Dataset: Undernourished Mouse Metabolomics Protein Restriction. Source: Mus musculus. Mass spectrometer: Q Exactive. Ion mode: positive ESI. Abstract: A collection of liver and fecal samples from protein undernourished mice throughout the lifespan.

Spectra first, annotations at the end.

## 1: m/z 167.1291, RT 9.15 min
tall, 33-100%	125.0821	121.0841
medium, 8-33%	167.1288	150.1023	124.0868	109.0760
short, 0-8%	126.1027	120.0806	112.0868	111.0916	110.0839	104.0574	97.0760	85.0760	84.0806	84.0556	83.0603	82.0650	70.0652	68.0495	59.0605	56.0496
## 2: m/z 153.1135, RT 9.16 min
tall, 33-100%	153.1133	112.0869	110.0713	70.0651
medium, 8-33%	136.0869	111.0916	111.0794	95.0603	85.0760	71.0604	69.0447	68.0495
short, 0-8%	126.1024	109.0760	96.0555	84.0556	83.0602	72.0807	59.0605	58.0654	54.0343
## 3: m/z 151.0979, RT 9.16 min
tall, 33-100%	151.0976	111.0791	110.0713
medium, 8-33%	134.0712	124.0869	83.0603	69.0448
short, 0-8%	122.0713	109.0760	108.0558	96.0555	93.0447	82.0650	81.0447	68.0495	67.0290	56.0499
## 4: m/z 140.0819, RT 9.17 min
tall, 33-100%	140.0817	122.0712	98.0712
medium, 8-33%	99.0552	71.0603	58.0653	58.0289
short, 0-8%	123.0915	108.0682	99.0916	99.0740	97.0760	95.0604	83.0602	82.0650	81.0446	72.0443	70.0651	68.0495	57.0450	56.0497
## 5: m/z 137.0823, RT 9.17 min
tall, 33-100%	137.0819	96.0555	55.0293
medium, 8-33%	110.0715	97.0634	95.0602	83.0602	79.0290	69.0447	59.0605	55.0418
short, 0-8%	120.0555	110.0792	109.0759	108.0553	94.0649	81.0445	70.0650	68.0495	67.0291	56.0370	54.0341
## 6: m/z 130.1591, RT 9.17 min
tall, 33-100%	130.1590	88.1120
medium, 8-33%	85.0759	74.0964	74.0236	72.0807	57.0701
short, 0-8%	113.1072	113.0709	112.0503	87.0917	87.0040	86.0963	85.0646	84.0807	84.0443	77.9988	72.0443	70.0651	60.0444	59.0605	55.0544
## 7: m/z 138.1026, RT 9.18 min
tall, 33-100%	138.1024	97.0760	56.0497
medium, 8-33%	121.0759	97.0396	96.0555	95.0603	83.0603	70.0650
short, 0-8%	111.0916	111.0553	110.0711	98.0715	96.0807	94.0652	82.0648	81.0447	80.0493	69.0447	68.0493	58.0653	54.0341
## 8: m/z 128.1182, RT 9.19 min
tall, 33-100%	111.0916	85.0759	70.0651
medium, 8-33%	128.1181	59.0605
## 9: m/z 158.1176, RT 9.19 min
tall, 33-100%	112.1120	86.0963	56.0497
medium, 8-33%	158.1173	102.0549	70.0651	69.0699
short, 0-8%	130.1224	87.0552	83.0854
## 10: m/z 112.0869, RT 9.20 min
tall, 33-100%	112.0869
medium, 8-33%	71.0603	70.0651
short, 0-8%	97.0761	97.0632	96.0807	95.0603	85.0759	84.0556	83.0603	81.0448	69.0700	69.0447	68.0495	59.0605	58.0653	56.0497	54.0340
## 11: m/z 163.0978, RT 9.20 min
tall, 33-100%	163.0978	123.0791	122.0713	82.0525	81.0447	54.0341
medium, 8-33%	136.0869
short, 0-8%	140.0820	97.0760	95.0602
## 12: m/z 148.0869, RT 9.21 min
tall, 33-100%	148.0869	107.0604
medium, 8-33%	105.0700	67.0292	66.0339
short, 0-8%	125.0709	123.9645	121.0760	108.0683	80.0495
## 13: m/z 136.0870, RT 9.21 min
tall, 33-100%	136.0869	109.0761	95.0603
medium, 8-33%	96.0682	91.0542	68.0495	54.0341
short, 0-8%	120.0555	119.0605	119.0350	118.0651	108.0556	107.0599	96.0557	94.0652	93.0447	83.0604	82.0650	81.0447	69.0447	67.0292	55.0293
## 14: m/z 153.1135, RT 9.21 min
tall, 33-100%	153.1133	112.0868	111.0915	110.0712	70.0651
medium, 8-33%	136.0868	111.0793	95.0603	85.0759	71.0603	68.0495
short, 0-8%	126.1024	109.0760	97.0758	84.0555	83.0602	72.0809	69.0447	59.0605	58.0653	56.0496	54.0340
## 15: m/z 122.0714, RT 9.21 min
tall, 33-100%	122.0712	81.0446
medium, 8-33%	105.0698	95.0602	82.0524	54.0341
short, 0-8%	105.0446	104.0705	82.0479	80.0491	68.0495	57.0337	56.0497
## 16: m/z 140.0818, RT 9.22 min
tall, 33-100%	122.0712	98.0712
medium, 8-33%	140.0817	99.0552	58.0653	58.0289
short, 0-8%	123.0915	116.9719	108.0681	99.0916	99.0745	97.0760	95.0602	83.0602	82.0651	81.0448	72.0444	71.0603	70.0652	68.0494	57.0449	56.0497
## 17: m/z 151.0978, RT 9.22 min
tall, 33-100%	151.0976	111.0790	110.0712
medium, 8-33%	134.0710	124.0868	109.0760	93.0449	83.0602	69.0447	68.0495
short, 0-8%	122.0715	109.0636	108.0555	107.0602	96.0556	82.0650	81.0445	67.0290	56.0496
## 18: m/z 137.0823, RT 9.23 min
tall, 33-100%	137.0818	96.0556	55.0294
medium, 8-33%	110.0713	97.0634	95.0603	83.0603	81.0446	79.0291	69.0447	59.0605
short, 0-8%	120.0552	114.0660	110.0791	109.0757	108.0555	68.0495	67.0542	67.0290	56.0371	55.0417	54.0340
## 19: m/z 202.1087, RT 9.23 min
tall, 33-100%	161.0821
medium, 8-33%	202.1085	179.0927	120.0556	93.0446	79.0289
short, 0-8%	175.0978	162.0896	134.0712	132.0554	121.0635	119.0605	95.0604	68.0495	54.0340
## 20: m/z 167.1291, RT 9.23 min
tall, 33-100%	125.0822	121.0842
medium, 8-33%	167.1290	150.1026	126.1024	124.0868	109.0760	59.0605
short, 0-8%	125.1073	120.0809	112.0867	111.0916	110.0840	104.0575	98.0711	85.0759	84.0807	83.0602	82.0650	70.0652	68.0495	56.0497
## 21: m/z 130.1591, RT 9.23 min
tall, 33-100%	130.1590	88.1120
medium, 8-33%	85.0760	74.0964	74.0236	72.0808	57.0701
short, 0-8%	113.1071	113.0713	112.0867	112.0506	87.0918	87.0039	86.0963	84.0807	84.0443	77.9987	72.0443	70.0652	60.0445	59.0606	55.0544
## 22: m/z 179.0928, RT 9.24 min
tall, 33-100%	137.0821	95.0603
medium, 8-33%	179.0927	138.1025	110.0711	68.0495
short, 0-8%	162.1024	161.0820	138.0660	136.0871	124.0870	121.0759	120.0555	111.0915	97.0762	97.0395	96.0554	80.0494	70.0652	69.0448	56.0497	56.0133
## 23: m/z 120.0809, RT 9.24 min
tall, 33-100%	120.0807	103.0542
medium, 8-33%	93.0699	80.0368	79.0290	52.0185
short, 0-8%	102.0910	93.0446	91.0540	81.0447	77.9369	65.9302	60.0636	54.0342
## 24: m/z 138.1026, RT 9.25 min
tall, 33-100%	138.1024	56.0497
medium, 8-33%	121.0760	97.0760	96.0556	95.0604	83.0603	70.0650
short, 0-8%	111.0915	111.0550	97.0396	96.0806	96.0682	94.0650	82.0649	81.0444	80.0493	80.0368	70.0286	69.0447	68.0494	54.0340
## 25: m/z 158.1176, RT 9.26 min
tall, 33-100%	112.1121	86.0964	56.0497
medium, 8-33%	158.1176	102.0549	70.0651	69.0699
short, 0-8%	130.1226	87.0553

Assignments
1 (167.1291): Composition C8H15N4+; not identified further.
Peak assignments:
- 56.0496 C3H6N+
- 59.0605 C2H7N2+
- 70.0652 C4H8N+ (C4H7N3 lost)
- 82.0650 C5H8N+ (C3H7N3 lost)
- 83.0603 C4H7N2+ (C4H8N2 lost)
- 84.0806 C5H10N+ (C3H5N3 lost)
- 85.0760 C4H9N2+ (C4H6N2 lost)
- 97.0760 C5H9N2+ (C3H6N2 lost)
- 109.0760 C6H9N2+ (C2H6N2 lost)
- 111.0916 C6H11N2+ (C2H4N2 lost)
- 112.0868 C5H10N3+ (C3H5N lost)
- 124.0868 C6H10N3+ (C2H5N lost)
- 125.0821 C5H9N4+ (C3H6 lost)
- 126.1027 C6H12N3+ (C2H3N lost)
- 150.1023 C8H12N3+ (NH3 lost)
- 167.1288 C8H15N4+ (precursor)
2 (153.1135): Composition C7H13N4+; not identified further.
Peak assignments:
- 59.0605 C2H7N2+ (C5H6N2 lost)
- 68.0495 C4H6N+ (C3H7N3 lost)
- 69.0447 C3H5N2+ (C4H8N2 lost)
- 70.0651 C4H8N+ (C3H5N3 lost)
- 71.0604 C3H7N2+ (C4H6N2 lost)
- 72.0807 C4H10N+ (C3H3N3 lost)
- 85.0760 C4H9N2+ (C3H4N2 lost)
- 95.0603 C5H7N2+ (C2H6N2 lost)
- 109.0760 C6H9N2+ (CH4N2 lost)
- 110.0713 C5H8N3+ (C2H5N lost)
- 111.0916 C6H11N2+ (CH2N2 lost)
- 112.0869 C5H10N3+ (C2H3N lost)
- 126.1024 C6H12N3+ (HCN lost)
- 136.0869 C7H10N3+ (NH3 lost)
- 153.1133 C7H13N4+ (precursor)
3 (151.0979): Composition C7H11N4+; not identified further.
Peak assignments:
- 68.0495 C4H6N+ (C3H5N3 lost)
- 69.0448 C3H5N2+ (C4H6N2 lost)
- 81.0447 C4H5N2+ (C3H6N2 lost)
- 82.0650 C5H8N+ (C2H3N3 lost)
- 83.0603 C4H7N2+ (C3H4N2 lost)
- 93.0447 C5H5N2+ (C2H6N2 lost)
- 109.0760 C6H9N2+ (CH2N2 lost)
- 110.0713 C5H8N3+ (C2H3N lost)
- 122.0713 C6H8N3+ (CH3N lost)
- 124.0869 C6H10N3+ (HCN lost)
- 134.0712 C7H8N3+ (NH3 lost)
- 151.0976 C7H11N4+ (precursor)
4 (140.0819): Likely formula C6H9N3O ([M+H]+, ion C6H10N3O+).
Peak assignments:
- 56.0497 C3H6N+ (C3H4N2O lost)
- 57.0450 C2H5N2+ (C4H5NO lost)
- 58.0289 C2H4NO+ (C4H6N2 lost)
- 58.0653 C3H8N+ (C3H2N2O lost)
- 70.0651 C4H8N+ (C2H2N2O lost)
- 71.0603 C3H7N2+ (C3H3NO lost)
- 81.0446 C4H5N2+ (C2H5NO lost)
- 95.0604 C5H7N2+ (CH3NO lost)
- 97.0760 C5H9N2+ (HNCO lost)
- 98.0712 C4H8N3+ (C2H2O lost)
- 99.0552 C4H7N2O+ (C2H3N lost)
- 122.0712 C6H8N3+ (H2O lost)
- 140.0817 C6H10N3O+ (precursor)
5 (137.0823): Composition C6H9N4+; not identified further.
Peak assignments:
- 55.0293 C2H3N2+ (C4H6N2 lost)
- 59.0605 C2H7N2+ (C4H2N2 lost)
- 67.0291 C3H3N2+ (C3H6N2 lost)
- 68.0495 C4H6N+ (C2H3N3 lost)
- 69.0447 C3H5N2+ (C3H4N2 lost)
- 79.0290 C4H3N2+ (C2H6N2 lost)
- 81.0445 C4H5N2+ (C2H4N2 lost)
- 83.0602 C4H7N2+ (C2H2N2 lost)
- 95.0602 C5H7N2+ (CH2N2 lost)
- 96.0555 C4H6N3+ (C2H3N lost)
- 108.0553 C5H6N3+ (CH3N lost)
- 110.0715 C5H8N3+ (HCN lost)
- 120.0555 C6H6N3+ (NH3 lost)
- 137.0819 C6H9N4+ (precursor)
6 (130.1591): Composition C8H20N+; not identified further. Likely class: Organonitrogen compounds.
Peak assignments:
- 55.0544 C4H7+ (C4H13N lost)
- 57.0701 C4H9+ (C4H11N lost)
- 72.0807 C4H10N+ (C4H10 lost)
- 74.0964 C4H12N+ (C4H8 lost)
- 86.0963 C5H12N+ (C3H8 lost)
- 88.1120 C5H14N+ (C3H6 lost)
- 130.1590 C8H20N+ (precursor)
7 (138.1026): Composition C7H12N3+; not identified further.
Peak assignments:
- 54.0341 C3H4N+ (C4H8N2 lost)
- 56.0497 C3H6N+ (C4H6N2 lost)
- 58.0653 C3H8N+ (C4H4N2 lost)
- 68.0493 C4H6N+ (C3H6N2 lost)
- 69.0447 C3H5N2+ (C4H7N lost)
- 70.0650 C4H8N+ (C3H4N2 lost)
- 80.0493 C5H6N+ (C2H6N2 lost)
- 81.0447 C4H5N2+ (C3H7N lost)
- 82.0648 C5H8N+ (C2H4N2 lost)
- 83.0603 C4H7N2+ (C3H5N lost)
- 94.0652 C6H8N+ (CH4N2 lost)
- 95.0603 C5H7N2+ (C2H5N lost)
- 96.0555 C4H6N3+ (C3H6 lost)
- 96.0807 C6H10N+ (CH2N2 lost)
- 97.0760 C5H9N2+ (C2H3N lost)
- 98.0715 C4H8N3+ (C3H4 lost)
- 110.0711 C5H8N3+ (C2H4 lost)
- 111.0916 C6H11N2+ (HCN lost)
- 121.0759 C7H9N2+ (NH3 lost)
- 138.1024 C7H12N3+ (precursor)
8 (128.1182): Composition C6H14N3+; not identified further.
Peak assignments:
- 59.0605 C2H7N2+ (C4H7N lost)
- 70.0651 C4H8N+ (C2H6N2 lost)
- 85.0759 C4H9N2+ (C2H5N lost)
- 111.0916 C6H11N2+ (NH3 lost)
- 128.1181 C6H14N3+ (precursor)
Structure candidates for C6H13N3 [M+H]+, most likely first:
- 2-(2-methyl-4,5-dihydroimidazol-1-yl)ethanamine, CC1=NCCN1CCN 10%
- none of these 90%
9 (158.1176): Likely formula C8H15NO2 ([M+H]+, ion C8H16NO2+). Likely class: Carboxylic acids and derivatives.
Peak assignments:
- 56.0497 C3H6N+
- 69.0699 C5H9+ (C3H7NO2 lost)
- 70.0651 C4H8N+ (C4H8O2 lost)
- 86.0963 C5H12N+ (C3H4O2 lost)
- 102.0549 C4H8NO2+ (C4H8 lost)
- 112.1120 C7H14N+ (CH2O2 lost)
- 130.1224 C7H16NO+ (CO lost)
- 158.1173 C8H16NO2+ (precursor)
Structure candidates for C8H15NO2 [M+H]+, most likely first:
- 2-(ethenylamino)-4-methylpentanoic acid, C=CNC(CC(C)C)C(=O)O 13%
- 2-methyl-4-(2-methylpropyl)-1,3-oxazolidin-5-one, CC(C)CC1NC(C)OC1=O 4%
- none of these 83%
10 (112.0869): Composition C5H10N3+; not identified further.
Peak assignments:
- 54.0340 C3H4N+ (C2H6N2 lost)
- 56.0497 C3H6N+ (C2H4N2 lost)
- 58.0653 C3H8N+ (C2H2N2 lost)
- 59.0605 C2H7N2+ (C3H3N lost)
- 68.0495 C4H6N+ (CH4N2 lost)
- 69.0447 C3H5N2+ (C2H5N lost)
- 70.0651 C4H8N+ (CH2N2 lost)
- 71.0603 C3H7N2+ (C2H3N lost)
- 81.0448 C4H5N2+ (CH5N lost)
- 83.0603 C4H7N2+ (CH3N lost)
- 85.0759 C4H9N2+ (HCN lost)
- 95.0603 C5H7N2+ (NH3 lost)
- 112.0869 C5H10N3+ (precursor)
11 (163.0978): Composition C8H11N4+; not identified further.
Peak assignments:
- 54.0341 C3H4N+
- 81.0447 C4H5N2+ (C4H6N2 lost)
- 95.0602 C5H7N2+ (C3H4N2 lost)
- 122.0713 C6H8N3+ (C2H3N lost)
- 123.0791 C6H9N3+•
- 136.0869 C7H10N3+ (HCN lost)
- 163.0978 C8H11N4+ (precursor)
12 (148.0869): Composition C8H10N3+; not identified further.
Peak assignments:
- 66.0339 C4H4N+ (C4H6N2 lost)
- 67.0292 C3H3N2+ (C5H7N lost)
- 80.0495 C5H6N+ (C3H4N2 lost)
- 107.0604 C6H7N2+ (C2H3N lost)
- 148.0869 C8H10N3+ (precursor)
13 (136.0870): Composition C7H10N3+; not identified further.
Peak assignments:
- 54.0341 C3H4N+ (C4H6N2 lost)
- 68.0495 C4H6N+ (C3H4N2 lost)
- 81.0447 C4H5N2+ (C3H5N lost)
- 83.0604 C4H7N2+ (C3H3N lost)
- 93.0447 C5H5N2+ (C2H5N lost)
- 95.0603 C5H7N2+ (C2H3N lost)
- 96.0557 C4H6N3+ (C3H4 lost)
- 108.0556 C5H6N3+ (C2H4 lost)
- 109.0761 C6H9N2+ (HCN lost)
- 119.0605 C7H7N2+ (NH3 lost)
- 136.0869 C7H10N3+ (precursor)
14 (153.1135): Composition C7H13N4+; not identified further.
Peak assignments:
- 59.0605 C2H7N2+ (C5H6N2 lost)
- 68.0495 C4H6N+ (C3H7N3 lost)
- 69.0447 C3H5N2+ (C4H8N2 lost)
- 70.0651 C4H8N+ (C3H5N3 lost)
- 71.0603 C3H7N2+ (C4H6N2 lost)
- 72.0809 C4H10N+ (C3H3N3 lost)
- 85.0759 C4H9N2+ (C3H4N2 lost)
- 95.0603 C5H7N2+ (C2H6N2 lost)
- 109.0760 C6H9N2+ (CH4N2 lost)
- 110.0712 C5H8N3+ (C2H5N lost)
- 111.0915 C6H11N2+ (CH2N2 lost)
- 112.0868 C5H10N3+ (C2H3N lost)
- 126.1024 C6H12N3+ (HCN lost)
- 136.0868 C7H10N3+ (NH3 lost)
- 153.1133 C7H13N4+ (precursor)
15 (122.0714): Composition C6H8N3+; not identified further.
Peak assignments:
- 54.0341 C3H4N+ (C3H4N2 lost)
- 56.0497 C3H6N+ (C3H2N2 lost)
- 68.0495 C4H6N+ (C2H2N2 lost)
- 81.0446 C4H5N2+ (C2H3N lost)
- 95.0602 C5H7N2+ (HCN lost)
- 105.0446 C6H5N2+ (NH3 lost)
- 122.0712 C6H8N3+ (precursor)
16 (140.0818): Likely formula C6H9N3O ([M+H]+, ion C6H10N3O+).
Peak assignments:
- 56.0497 C3H6N+ (C3H4N2O lost)
- 57.0449 C2H5N2+ (C4H5NO lost)
- 58.0289 C2H4NO+ (C4H6N2 lost)
- 58.0653 C3H8N+ (C3H2N2O lost)
- 70.0652 C4H8N+ (C2H2N2O lost)
- 71.0603 C3H7N2+ (C3H3NO lost)
- 81.0448 C4H5N2+ (C2H5NO lost)
- 82.0651 C5H8N+ (CH2N2O lost)
- 97.0760 C5H9N2+ (HNCO lost)
- 98.0712 C4H8N3+ (C2H2O lost)
- 99.0552 C4H7N2O+ (C2H3N lost)
- 122.0712 C6H8N3+ (H2O lost)
- 140.0817 C6H10N3O+ (precursor)
17 (151.0978): Composition C7H11N4+; not identified further.
Peak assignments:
- 67.0290 C3H3N2+ (C4H8N2 lost)
- 68.0495 C4H6N+ (C3H5N3 lost)
- 69.0447 C3H5N2+ (C4H6N2 lost)
- 81.0445 C4H5N2+ (C3H6N2 lost)
- 82.0650 C5H8N+ (C2H3N3 lost)
- 83.0602 C4H7N2+ (C3H4N2 lost)
- 93.0449 C5H5N2+ (C2H6N2 lost)
- 96.0556 C4H6N3+ (C3H5N lost)
- 109.0760 C6H9N2+ (CH2N2 lost)
- 110.0712 C5H8N3+ (C2H3N lost)
- 122.0715 C6H8N3+ (CH3N lost)
- 124.0868 C6H10N3+ (HCN lost)
- 134.0710 C7H8N3+ (NH3 lost)
- 151.0976 C7H11N4+ (precursor)
18 (137.0823): Composition C6H9N4+; not identified further.
Peak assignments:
- 54.0340 C3H4N+ (C3H5N3 lost)
- 55.0294 C2H3N2+ (C4H6N2 lost)
- 59.0605 C2H7N2+ (C4H2N2 lost)
- 67.0290 C3H3N2+ (C3H6N2 lost)
- 68.0495 C4H6N+ (C2H3N3 lost)
- 69.0447 C3H5N2+ (C3H4N2 lost)
- 79.0291 C4H3N2+ (C2H6N2 lost)
- 81.0446 C4H5N2+ (C2H4N2 lost)
- 83.0603 C4H7N2+ (C2H2N2 lost)
- 95.0603 C5H7N2+ (CH2N2 lost)
- 96.0556 C4H6N3+ (C2H3N lost)
- 108.0555 C5H6N3+ (CH3N lost)
- 110.0713 C5H8N3+ (HCN lost)
- 120.0552 C6H6N3+ (NH3 lost)
- 137.0818 C6H9N4+ (precursor)
19 (202.1087): Composition C10H12N5+; not identified further.
Peak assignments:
- 68.0495 C4H6N+
- 79.0289 C4H3N2+
- 93.0446 C5H5N2+
- 119.0605 C7H7N2+ (C3H5N3 lost)
- 120.0556 C6H6N3+ (C4H6N2 lost)
- 134.0712 C7H8N3+ (C3H4N2 lost)
- 161.0821 C8H9N4+ (C2H3N lost)
- 202.1085 C10H12N5+ (precursor)
20 (167.1291): Composition C8H15N4+; not identified further.
Peak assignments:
- 56.0497 C3H6N+
- 59.0605 C2H7N2+
- 68.0495 C4H6N+ (C4H9N3 lost)
- 70.0652 C4H8N+ (C4H7N3 lost)
- 82.0650 C5H8N+ (C3H7N3 lost)
- 83.0602 C4H7N2+ (C4H8N2 lost)
- 84.0807 C5H10N+ (C3H5N3 lost)
- 85.0759 C4H9N2+ (C4H6N2 lost)
- 109.0760 C6H9N2+ (C2H6N2 lost)
- 111.0916 C6H11N2+ (C2H4N2 lost)
- 124.0868 C6H10N3+ (C2H5N lost)
- 125.0822 C5H9N4+ (C3H6 lost)
- 126.1024 C6H12N3+ (C2H3N lost)
- 150.1026 C8H12N3+ (NH3 lost)
- 167.1290 C8H15N4+ (precursor)
21 (130.1591): Composition C8H20N+; not identified further. Likely class: Organonitrogen compounds.
Peak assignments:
- 55.0544 C4H7+ (C4H13N lost)
- 57.0701 C4H9+ (C4H11N lost)
- 72.0808 C4H10N+ (C4H10 lost)
- 74.0964 C4H12N+ (C4H8 lost)
- 86.0963 C5H12N+ (C3H8 lost)
- 88.1120 C5H14N+ (C3H6 lost)
- 130.1590 C8H20N+ (precursor)
22 (179.0928): Composition C8H11N4O+; not identified further. Likely class: Azoles.
Peak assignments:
- 56.0133 C2H2NO+
- 68.0495 C4H6N+
- 69.0448 C3H5N2+
- 95.0603 C5H7N2+ (C3H4N2O lost)
- 96.0554 C4H6N3+ (C4H5NO lost)
- 97.0395 C4H5N2O+ (C4H6N2 lost)
- 97.0762 C5H9N2+ (C3H2N2O lost)
- 110.0711 C5H8N3+ (C3H3NO lost)
- 120.0555 C6H6N3+ (C2H5NO lost)
- 136.0871 C7H10N3+ (HNCO lost)
- 137.0821 C6H9N4+ (C2H2O lost)
- 161.0820 C8H9N4+ (H2O lost)
- 179.0927 C8H11N4O+ (precursor)
23 (120.0809): Composition C8H10N+; not identified further.
Peak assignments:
- 52.0185 C3H2N+ (C5H8 lost)
- 91.0540 C7H7+ (CH3N lost)
- 93.0699 C7H9+ (HCN lost)
- 103.0542 C8H7+ (NH3 lost)
- 120.0807 C8H10N+ (precursor)
24 (138.1026): Composition C7H12N3+; not identified further.
Peak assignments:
- 54.0340 C3H4N+ (C4H8N2 lost)
- 56.0497 C3H6N+ (C4H6N2 lost)
- 68.0494 C4H6N+ (C3H6N2 lost)
- 69.0447 C3H5N2+ (C4H7N lost)
- 70.0650 C4H8N+ (C3H4N2 lost)
- 80.0493 C5H6N+ (C2H6N2 lost)
- 81.0444 C4H5N2+ (C3H7N lost)
- 82.0649 C5H8N+ (C2H4N2 lost)
- 83.0603 C4H7N2+ (C3H5N lost)
- 94.0650 C6H8N+ (CH4N2 lost)
- 95.0604 C5H7N2+ (C2H5N lost)
- 96.0556 C4H6N3+ (C3H6 lost)
- 96.0806 C6H10N+ (CH2N2 lost)
- 97.0760 C5H9N2+ (C2H3N lost)
- 111.0915 C6H11N2+ (HCN lost)
- 121.0760 C7H9N2+ (NH3 lost)
- 138.1024 C7H12N3+ (precursor)
25 (158.1176): Likely formula C8H15NO2 ([M+H]+, ion C8H16NO2+). Likely class: Carboxylic acids and derivatives.
Peak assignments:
- 56.0497 C3H6N+
- 69.0699 C5H9+ (C3H7NO2 lost)
- 70.0651 C4H8N+ (C4H8O2 lost)
- 86.0964 C5H12N+ (C3H4O2 lost)
- 102.0549 C4H8NO2+ (C4H8 lost)
- 112.1121 C7H14N+ (CH2O2 lost)
- 130.1226 C7H16NO+ (CO lost)
- 158.1176 C8H16NO2+ (precursor)
Structure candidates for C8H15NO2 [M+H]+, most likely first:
- 2-(ethenylamino)-4-methylpentanoic acid, C=CNC(CC(C)C)C(=O)O 13%
- 2-methyl-4-(2-methylpropyl)-1,3-oxazolidin-5-one, CC(C)CC1NC(C)OC1=O 4%
- none of these 83%
